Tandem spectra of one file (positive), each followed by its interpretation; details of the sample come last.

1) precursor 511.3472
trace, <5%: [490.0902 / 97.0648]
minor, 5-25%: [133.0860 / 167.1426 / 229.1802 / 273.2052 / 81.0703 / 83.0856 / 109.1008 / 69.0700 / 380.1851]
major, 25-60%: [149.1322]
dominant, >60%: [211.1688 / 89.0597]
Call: C25H51O10+ fits the precursor and fragments; [M+H]+ of C25H50O10. Structure not assigned. Retention 284 s.
Peak formulas, by exact mass: 273.2052: C15H29O4+ | 229.1802: C13H25O3+ | 211.1688: C13H23O2+ | 167.1426: C11H19O+ | 149.1322: C11H17+ | 133.0860: C6H13O3+ | 109.1008: C8H13+ | 97.0648: C6H9O+ | 89.0597: C4H9O2+ | 83.0856: C6H11+ | 81.0703: C6H9+ | 69.0700: C5H9+

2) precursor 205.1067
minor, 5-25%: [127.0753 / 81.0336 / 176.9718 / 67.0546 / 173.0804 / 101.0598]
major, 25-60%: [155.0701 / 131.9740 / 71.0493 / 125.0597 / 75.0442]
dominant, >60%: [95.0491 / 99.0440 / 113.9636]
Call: Composition C9H17O5+; not identified further. (p = 0.99). Retention 285 s.
Peak formulas, by exact mass: 173.0804: C8H13O4+ (CH4O lost) | 155.0701: C8H11O3+ (CH6O2 lost) | 127.0753: C7H11O2+ (C2H6O3 lost) | 125.0597: C7H9O2+ (C2H8O3 lost) | 101.0598: C5H9O2+ | 99.0440: C5H7O2+ | 95.0491: C6H7O+ | 81.0336: C5H5O+ | 75.0442: C3H7O2+ | 71.0493: C4H7O+ | 67.0546: C5H7+

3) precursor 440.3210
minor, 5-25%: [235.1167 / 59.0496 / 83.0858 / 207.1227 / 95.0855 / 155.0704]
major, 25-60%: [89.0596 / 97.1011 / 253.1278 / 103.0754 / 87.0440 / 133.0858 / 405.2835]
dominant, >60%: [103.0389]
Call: Ion C21H46NO8+, likely [M+NH4]+ of C21H42O8; structure open. (p = 0.91). Retention 289 s.
Peak formulas, by exact mass: 405.2835: C21H41O7+ (H2O + NH3 lost) | 253.1278: C10H21O7+ | 235.1167: C10H19O6+ | 207.1227: C9H19O5+ | 155.0704: C8H11O3+ | 133.0858: C6H13O3+ | 103.0754: C5H11O2+ | 103.0389: C4H7O3+ | 97.1011: C7H13+ | 95.0855: C7H11+ | 89.0596: C4H9O2+ | 87.0440: C4H7O2+ | 83.0858: C6H11+ | 59.0496: C3H7O+

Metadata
Source: Homo sapiens
Mass spectrometer: Q Exactive
Study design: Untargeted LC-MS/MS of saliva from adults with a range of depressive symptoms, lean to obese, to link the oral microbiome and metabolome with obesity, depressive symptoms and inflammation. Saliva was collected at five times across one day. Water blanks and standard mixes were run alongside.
Extract: 80% methanol
Time: 16:00 h
Material: saliva
Study: SEED - Saliva Dataset
Tags: saliva, human, SEED
